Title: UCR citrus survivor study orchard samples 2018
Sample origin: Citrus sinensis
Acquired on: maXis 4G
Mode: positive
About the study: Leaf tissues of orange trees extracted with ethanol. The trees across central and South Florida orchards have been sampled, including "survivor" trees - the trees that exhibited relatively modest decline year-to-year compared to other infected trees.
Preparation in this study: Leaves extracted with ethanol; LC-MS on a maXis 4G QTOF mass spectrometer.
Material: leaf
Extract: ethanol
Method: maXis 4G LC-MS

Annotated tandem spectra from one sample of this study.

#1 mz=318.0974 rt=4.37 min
173.0145  0.04
186.0555  0.08 = C11H8NO2+ (C5H8O4 lost)
214.0483  0.08 = C9H10O6+•
228.0609  0.04
229.0729  0.16 = C13H11NO3+•
230.0452  0.04 = C12H8NO4+ (C4H8O2 lost)
257.0655  0.26
259.0894  0.05
285.0641  0.33 = C15H11NO5+•
286.0665  0.05
288.0510  0.04 = C14H10NO6+ (C2H6 lost)
302.0688  0.11
303.0751  0.13 = C15H13NO6+•
318.0968  1.00 = precursor
Result: C16H16NO6+; most likely C16H15NO6 as [M+H]+. No structure assigned. Likely class: Quinolines and derivatives. (p = 0.94)

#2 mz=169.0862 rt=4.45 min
79.0538  0.16 = C6H7+ (C3H6O3 lost)
81.0701  0.66 = C6H9+ (C3H4O3 lost)
82.0711  0.05
85.0630  0.12
95.0506  0.04
109.0649  1.00 = C7H9O+ (C2H4O2 lost)
110.0673  0.05
126.9901  0.04
133.1042  0.04
139.0113  0.05
141.0909  0.50 = C8H13O2+ (CO lost)
145.9837  0.04
151.0885  0.08
169.0860  0.10 = precursor
Result: The ion is C9H13O3+. (p = 1.00)

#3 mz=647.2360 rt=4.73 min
198.1831  0.14
337.0688  0.56 = C11H14FN2O9+
409.6950  0.23
482.1594  0.18
496.1701  0.15 = C25H26N3O8+ (C5H10FNO3 lost)
497.1837  0.76
498.1854  0.41 = C22H30N2O11+•
499.1787  0.26 = C28H24FN4O4+ (C2H12O7 lost)
556.1949  0.95
557.1987  0.54 = C27H31N3O10+•
558.1944  0.21 = C26H30N4O10+•
629.2243  1.00 = C30H34FN4O10+ (H2O lost)
630.2269  0.71
631.2266  0.25
Result: Level 4: C30H35FN4O11 | [M+H]+.

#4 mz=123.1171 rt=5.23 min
79.0547  0.02 = C6H7+ (C3H8 lost)
80.0576  0.02
81.0700  0.17 = C6H9+ (C3H6 lost)
95.0857  0.03 = C7H11+ (C2H4 lost)
96.0900  0.02
101.0982  0.03
106.0319  0.02
123.1174  1.00 = precursor
Result: The ion is C9H15+. (p = 1.00)

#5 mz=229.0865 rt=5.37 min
131.0484  0.02 = C9H7O+ (C5H6O2 lost)
159.0444  0.02 = C10H7O2+ (C4H6O lost)
173.0960  0.01 = C12H13O+ (C2O2 lost)
175.0390  0.10 = C10H7O3+ (C4H6 lost)
176.0415  0.01
185.0606  0.02 = C12H9O2+ (C2H4O lost)
187.0397  0.04 = C11H7O3+ (C3H6 lost)
187.0748  0.02 = C12H11O2+ (C2H2O lost)
201.0541  0.02 = C12H9O3+ (C2H4 lost)
211.0754  0.02 = C14H11O2+ (H2O lost)
213.0551  0.07 = C13H9O3+ (CH4 lost)
214.0621  0.09 = C13H10O3+•
215.0660  0.01
229.0862  1.00 = precursor
Result: C14H13O3+; most likely C14H12O3 as [M+H]+. No structure assigned. (p = 0.96).
Possible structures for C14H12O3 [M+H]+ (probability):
- Seselin, CC1(C)C=Cc2c(ccc3ccc(=O)oc23)O1 0.19
- Xanthyletin, CC1(C)C=Cc2cc3ccc(=O)oc3cc2O1 0.11
- something else 0.70

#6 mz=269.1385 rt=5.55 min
107.0856  0.70 = C8H11+ (C6H10O5 lost)
117.0706  0.08 = C9H9+ (C5H12O5 lost)
135.0804  0.85 = C9H11O+ (C5H10O4 lost)
136.0841  0.14
153.0930  0.07
163.0759  1.00 = C10H11O2+ (C4H10O3 lost)
164.0800  0.12
167.1079  0.16
181.1225  0.84 = C11H17O2+ (C3H4O3 lost)
182.1245  0.10
191.1074  0.10 = C12H15O2+ (C2H6O3 lost)
195.1026  0.19 = C11H15O3+ (C3H6O2 lost)
209.1181  0.35 = C12H17O3+ (C2H4O2 lost)
241.1441  0.16 = C13H21O4+ (CO lost)
Result: The ion is C14H21O5+. (p = 1.00)

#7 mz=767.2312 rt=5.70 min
323.1497  0.02
365.0647  0.17
366.0659  0.02
380.0866  0.10
381.0940  0.03
395.1098  1.00 = C20H20NaO7+
396.1143  0.20
397.1154  0.04
411.1052  0.05 = C20H20NaO8+
413.1189  0.01
441.1184  0.02
442.1202  0.02
607.2511  0.01
765.3906  0.02
Result: The ion is C40H40NaO14+. Likely class: Flavonoids. (p = 1.00)

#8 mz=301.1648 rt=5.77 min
93.0702  0.23 = C7H9+
121.0646  0.66 = C8H9O+ (C7H16O5 lost)
135.0804  0.23 = C9H11O+ (C6H14O5 lost)
139.0761  0.13 = C8H11O2+ (C7H14O4 lost)
149.0591  1.00 = C9H9O2+ (C6H16O4 lost)
163.0751  0.26 = C10H11O2+ (C5H14O4 lost)
167.1071  0.38 = C10H15O2+ (C5H10O4 lost)
181.1231  0.19 = C11H17O2+ (C4H8O4 lost)
195.1019  0.72 = C11H15O3+ (C4H10O3 lost)
196.1068  0.13
227.1282  0.23 = C12H19O4+ (C3H6O2 lost)
241.1438  0.94 = C13H21O4+ (C2H4O2 lost)
242.1457  0.13
269.1393  0.42 = C14H21O5+ (CH4O lost)
Result: C15H25O6+; most likely C15H24O6 as [M+H]+. No structure assigned. (p = 0.98)

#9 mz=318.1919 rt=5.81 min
93.0699  0.11 = C7H9+
121.0649  0.43 = C8H9O+ (C7H19NO5 lost)
135.0804  0.11 = C9H11O+ (C6H17NO5 lost)
149.0599  0.90 = C9H9O2+ (C6H19NO4 lost)
167.1070  0.32 = C10H15O2+ (C5H13NO4 lost)
168.1099  0.10
181.1232  0.13 = C11H17O2+ (C4H11NO4 lost)
195.1024  0.62
227.1264  0.15
241.1434  0.76 = C13H21O4+ (C2H7NO2 lost)
242.1508  0.13
255.1222  0.38 = C13H19O5+ (C2H9NO lost)
269.1391  1.00 = C14H21O5+ (CH7NO lost)
270.1435  0.17
Result: C15H28NO6+; most likely C15H24O6 as [M+NH4]+. No structure assigned. Likely class: Carboxylic acids and derivatives. (p = 0.98)

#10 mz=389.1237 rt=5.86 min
285.0739  0.02
313.0688  0.10
314.0720  0.02
325.0710  0.03 = C18H13O6+ (C2H8O2 lost)
327.0879  0.02
331.0810  0.17 = C17H15O7+ (C3H6O lost)
332.0861  0.03
341.0661  0.04 = C18H13O7+ (C2H8O lost)
349.1401  0.02
356.0884  0.09 = C19H16O7+•
359.0782  0.06
373.0905  0.04
374.0986  0.06 = C19H18O8+•
389.1237  1.00 = precursor
Result: [M+H]+ of C20H20O8: Artemetin, COc1ccc(-c2oc3cc(OC)c(OC)c(O)c3c(=O)c2OC)cc1OC, or an isomer much like it. Likely class: Flavonoids. (p = 0.95).
Possible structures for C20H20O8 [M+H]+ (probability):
- Artemetin, COc1ccc(-c2oc3cc(OC)c(OC)c(O)c3c(=O)c2OC)cc1OC 0.21
- something else 0.79

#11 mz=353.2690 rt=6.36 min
81.0697  0.12 = C6H9+
95.0853  0.12 = C7H11+
109.1018  0.10 = C8H13+
121.1013  0.08 = C9H13+
123.1170  0.11 = C9H15+
131.0868  0.08
135.1187  0.11
149.1308  0.09
173.1313  0.08
243.2108  0.25 = C18H27+ (C3H10O4 lost)
261.2221  1.00 = C18H29O+ (C3H8O3 lost)
262.2253  0.19
335.2606  0.15
353.2694  0.70 = precursor
Result: The ion is C21H37O4+. Likely class: Fatty Acyls. (p = 1.00)

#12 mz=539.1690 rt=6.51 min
146.9831  0.07
165.0509  0.06
166.0620  0.08
182.1123  0.05
227.0625  0.06
267.3283  0.05
281.0794  1.00 = C15H14NaO4+
282.0794  0.20
299.0916  0.20 = C17H15O5+
481.2413  0.08
498.4873  0.09
507.5181  0.07
536.2844  0.06
537.3173  0.05
Result: The ion is C30H28NaO8+. (p = 0.93)

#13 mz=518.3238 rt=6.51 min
104.1080  0.28 = C5H14NO+
105.1132  0.09
124.9995  0.11 = C2H6O4P+
177.0555  0.07 = C10H9O3+
184.0745  1.00
185.0759  0.07
236.0625  0.05
259.0957  0.27 = C15H15O4+
260.1032  0.06
261.0975  0.06
261.1845  0.05 = C17H25O2+
367.1726  0.06
501.3150  0.05
518.3262  0.74 = precursor
Result: LPC 18:3, C26H48NO7P, [M+H]+; lysophosphatidylcholine by its class-specific fragments.

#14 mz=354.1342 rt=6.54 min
238.0500  0.02 = C14H8NO3+ (C6H12O2 lost)
242.0441  0.02 = C13H8NO4+ (C7H12O lost)
243.0474  0.02
261.2190  0.02
284.0569  0.21
285.0599  0.04
298.0729  0.09
306.0756  0.04 = C18H12NO4+ (C2H8O lost)
310.0686  0.03
322.1102  0.05
324.0877  0.27 = C18H14NO5+ (C2H6 lost)
338.1032  0.06 = C19H16NO5+ (CH4 lost)
339.1105  0.11 = C19H17NO5+•
354.1340  1.00 = precursor
Result: The ion is C20H20NO5+. (p = 1.00)

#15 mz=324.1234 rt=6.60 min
239.0708  0.06 = C15H11O3+ (C4H7NO lost)
266.0793  0.07
268.0594  0.07
271.0954  0.06
281.0764  0.06
285.1105  0.03
291.0874  0.03
292.0962  0.04 = C18H14NO3+ (CH4O lost)
294.0761  0.52 = C17H12NO4+ (C2H6 lost)
295.0777  0.07
297.1129  0.04 = C18H17O4+ (HCN lost)
308.0897  0.03
309.0966  0.06
324.1234  1.00 = precursor
Result: The ion is C19H18NO4+. (p = 0.96)

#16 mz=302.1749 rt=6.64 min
133.0288  0.09 = C8H5O2+ (C10H19NO lost)
135.0444  0.31 = C8H7O2+ (C10H17NO lost)
145.0652  0.05 = C10H9O+ (C8H15NO2 lost)
159.0807  0.06 = C11H11O+ (C7H13NO2 lost)
175.0752  0.05 = C11H11O2+ (C7H13NO lost)
178.0497  1.00 = C9H8NO3+ (C9H16 lost)
179.0534  0.13
189.0912  0.08 = C12H13O2+ (C6H11NO lost)
192.0675  0.13
206.0823  0.07 = C11H12NO3+ (C7H12 lost)
220.0965  0.12 = C12H14NO3+ (C6H10 lost)
246.1127  0.08 = C14H16NO3+ (C4H8 lost)
257.1542  0.17 = C17H21O2+ (CH3NO lost)
302.1740  0.42 = precursor
Result: C18H24NO3+; most likely C18H23NO3 as [M+H]+. No structure assigned. Likely class: Prenol lipids. (p = 0.98)

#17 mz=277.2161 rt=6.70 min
79.0544  0.15 = C6H7+ (C12H22O2 lost)
93.0701  0.29 = C7H9+ (C11H20O2 lost)
107.0863  0.17 = C8H11+ (C10H18O2 lost)
109.1012  0.07 = C8H13+ (C10H16O2 lost)
119.0853  0.07 = C9H11+ (C9H18O2 lost)
121.1010  0.17 = C9H13+ (C9H16O2 lost)
131.0871  0.09
133.1015  0.12 = C10H13+ (C8H16O2 lost)
135.1170  0.36 = C10H15+ (C8H14O2 lost)
145.1017  0.06 = C11H13+ (C7H16O2 lost)
147.1168  0.06 = C11H15+ (C7H14O2 lost)
149.1331  0.14 = C11H17+ (C7H12O2 lost)
159.1161  0.09 = C12H15+ (C6H14O2 lost)
277.2166  1.00 = precursor
Result: The ion is C18H29O2+. (p = 1.00)

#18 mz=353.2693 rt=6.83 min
81.0700  0.17 = C6H9+
95.0854  0.17 = C7H11+
109.1013  0.14 = C8H13+
123.1173  0.11 = C9H15+
135.1166  0.11 = C10H15+
149.1320  0.09 = C11H17+
163.1474  0.08 = C12H19+ (C9H18O4 lost)
173.1333  0.08 = C13H17+ (C8H20O4 lost)
243.2116  0.21 = C18H27+ (C3H10O4 lost)
261.2217  1.00 = C18H29O+ (C3H8O3 lost)
262.2253  0.18
279.2332  0.09
335.2590  0.21 = C21H35O3+ (H2O lost)
353.2695  0.58 = precursor
Result: The ion is C21H37O4+. Likely class: Fatty Acyls. (p = 1.00)

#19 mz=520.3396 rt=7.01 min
104.1058  0.28
121.1022  0.13 = C9H13+
124.9982  0.14
139.0746  0.11 = C8H11O2+
184.0735  1.00 = C5H15NO4P+
243.0952  0.14
259.0960  0.32 = C15H15O4+
260.1021  0.18
261.1873  0.11
265.0884  0.19
361.1825  0.11
481.7893  0.11
504.3334  0.11
520.3428  0.54 = precursor
Result: lysophosphatidylcholine; LPC 18:2; C26H50NO7P; [M+H]+. The chain is known only by its carbons and double bonds.

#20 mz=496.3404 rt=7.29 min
91.0386  0.03 = C3H7O3+
104.1072  0.27 = C5H14NO+
105.1106  0.03
109.1028  0.03
124.9998  0.05 = C2H6O4P+
166.0643  0.03 = C12H8N+
184.0735  0.72 = C5H15NO4P+
185.0780  0.07
236.1499  0.23
337.2758  0.11
478.3271  0.05
479.3354  0.03
480.3660  0.05
496.3409  1.00 = precursor
Result: Lipid: LPC 16:0 (C24H50NO7P, [M+H]+).

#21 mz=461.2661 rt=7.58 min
93.0695  0.03
95.0862  0.06 = C7H11+
98.9833  0.04 = H4O4P+
107.0859  0.03
109.1019  0.04
121.1016  0.03
127.0154  0.04 = C2H8O4P+
135.1164  0.04
155.0107  0.03
183.0429  0.10
201.0535  0.04
335.2583  1.00 = C21H35O3+ (C2H7O4P lost)
336.2632  0.21
459.3287  0.05
Result: C23H42O7P+; most likely C23H41O7P as [M+H]+. No structure assigned. Likely class: Glycerophospholipids. (p = 0.99).
Possible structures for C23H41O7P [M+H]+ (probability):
- CCC=CCC=CCC=CCCCCCCCC(=O)OCC(O)COP(=O)(O)OCC 0.44
- CCC=CCC=CCC=CCCCCCCCC(=O)OC(CO)COP(=O)(O)OCC (in silico) 0.04
- something else 0.52

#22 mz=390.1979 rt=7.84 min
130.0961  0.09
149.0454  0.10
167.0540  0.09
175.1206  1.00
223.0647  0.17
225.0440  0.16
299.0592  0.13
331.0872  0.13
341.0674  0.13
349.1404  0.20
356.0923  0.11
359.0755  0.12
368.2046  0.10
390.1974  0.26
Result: Not annotated.

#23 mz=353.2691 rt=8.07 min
81.0699  0.20 = C6H9+
95.0852  0.31 = C7H11+
107.0850  0.12 = C8H11+
109.1007  0.15 = C8H13+
121.1018  0.18 = C9H13+
123.1172  0.14 = C9H15+
135.1170  0.16 = C10H15+
149.1326  0.14 = C11H17+
163.1474  0.11 = C12H19+ (C9H18O4 lost)
243.2118  0.28 = C18H27+ (C3H10O4 lost)
261.2220  1.00 = C18H29O+ (C3H8O3 lost)
262.2253  0.23
335.2580  0.27 = C21H35O3+ (H2O lost)
353.2697  0.60 = precursor
Result: C21H37O4+; most likely C21H36O4 as [M+H]+. No structure assigned. Likely class: Fatty Acyls. (p = 1.00)

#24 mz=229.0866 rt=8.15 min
131.0498  0.03 = C9H7O+ (C5H6O2 lost)
145.0631  0.02
158.0747  0.02
159.0420  0.02
175.0390  0.13 = C10H7O3+ (C4H6 lost)
185.0606  0.02 = C12H9O2+ (C2H4O lost)
186.0670  0.02 = C12H10O2+•
187.0383  0.03 = C11H7O3+ (C3H6 lost)
187.0748  0.02 = C12H11O2+ (C2H2O lost)
201.0557  0.03 = C12H9O3+ (C2H4 lost)
211.0750  0.04 = C14H11O2+ (H2O lost)
213.0556  0.09 = C13H9O3+ (CH4 lost)
214.0596  0.08
229.0869  1.00 = precursor
Result: C14H13O3+; most likely C14H12O3 as [M+H]+. No structure assigned. (p = 0.94).
Possible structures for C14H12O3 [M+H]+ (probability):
- Seselin, CC1(C)C=Cc2c(ccc3ccc(=O)oc23)O1 0.19
- Xanthyletin, CC1(C)C=Cc2cc3ccc(=O)oc3cc2O1 0.11
- something else 0.70

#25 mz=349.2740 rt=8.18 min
95.0853  0.03 = C7H11+
107.0844  0.02
109.0642  0.02
109.1005  0.02 = C8H13+
123.0801  0.06 = C8H11O+
133.1025  0.01
165.1285  0.02
179.1436  0.55 = C12H19O+ (C10H18O2 lost)
180.1468  0.05
193.1587  0.02
293.2099  0.06
331.2623  0.02
347.2672  0.01
349.2751  1.00 = precursor
Result: C22H37O3+; most likely C22H36O3 as [M+H]+. No structure assigned. (p = 0.93).
Possible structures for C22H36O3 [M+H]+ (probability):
- 12,15-Epoxy-13,14-dimethyleicosa-10,12,14-trienoic acid, CCCCCc1oc(C=CCCCCCCCCC(=O)O)c(C)c1C 0.50
- 10-(4-octylfuran-3-yl)dec-8-enoic acid, CCCCCCCCc1cocc1CC=CCCCCCCC(=O)O 0.04
- something else 0.46

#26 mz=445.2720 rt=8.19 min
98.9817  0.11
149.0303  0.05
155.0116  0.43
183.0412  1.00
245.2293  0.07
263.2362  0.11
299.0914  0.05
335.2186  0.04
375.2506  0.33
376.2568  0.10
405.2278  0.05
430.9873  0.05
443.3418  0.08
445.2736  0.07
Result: No annotation.

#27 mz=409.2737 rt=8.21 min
105.0691  0.14 = C8H9+
119.0852  0.15 = C9H11+
121.0645  0.11 = C8H9O+
131.0861  0.12 = C10H11+
133.1000  0.10
145.1020  0.11 = C11H13+
157.1009  0.12 = C12H13+
165.0911  0.27 = C10H13O2+
183.1158  0.11
221.1538  0.90 = C14H21O2+ (C13H16O lost)
222.1583  0.14
329.2173  0.14
391.2628  0.13 = C27H35O2+ (H2O lost)
409.2747  1.00 = precursor
Result: The ion is C27H37O3+. (p = 0.93)

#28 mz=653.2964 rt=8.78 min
445.2025  0.04
446.2135  0.04 = C31H28NO2+
447.2123  0.05
454.1745  0.04
474.2063  0.06 = C32H28NO3+ (C5H13N3O4 lost)
475.2109  0.04 = C29H31O6+ (C8H10N4O lost)
534.2228  0.04
547.2364  0.23
548.2383  0.12 = C30H34N3O7+ (C7H7N lost)
607.2565  1.00 = C35H35N4O6+ (C2H6O lost)
608.2582  0.35
609.2577  0.11 = C36H37N2O7+ (CH4N2 lost)
622.2877  0.04
653.2953  0.31 = precursor
Result: C37H41N4O7+; most likely C37H40N4O7 as [M+H]+. No structure assigned. Likely class: Tetrapyrroles and derivatives. (p = 0.95)

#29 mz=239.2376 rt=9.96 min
79.0539  0.11 = C6H7+ (C10H24O lost)
81.0703  0.95 = C6H9+ (C10H22O lost)
83.0857  0.60 = C6H11+ (C10H20O lost)
85.1022  1.00 = C6H13+ (C10H18O lost)
95.0852  0.53 = C7H11+ (C9H20O lost)
96.0886  0.21
97.1016  0.24 = C7H13+ (C9H18O lost)
99.1171  0.13 = C7H15+ (C9H16O lost)
109.1008  0.66 = C8H13+ (C8H18O lost)
115.9606  0.11
123.1155  0.28
137.1321  0.19 = C10H17+ (C6H14O lost)
212.1456  0.11
221.2247  0.21
Result: The ion is C16H31O+. Likely class: Fatty Acyls. (p = 1.00)

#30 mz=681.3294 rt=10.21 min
125.0958  0.14 = C8H13O+
349.1963  0.23
446.2056  0.16
459.2158  0.15
474.2064  0.15
487.2123  0.16 = C31H27N4O2+ (C6H15FN4O2 lost)
529.2230  0.17
547.2711  0.14
575.2684  1.00
576.2682  0.27
635.2930  0.79
636.2838  0.52 = C36H37FN6O4+•
637.3002  0.17
650.2943  0.17
Result: Formula only (level 4): C37H41FN8O4, [M+H]+.
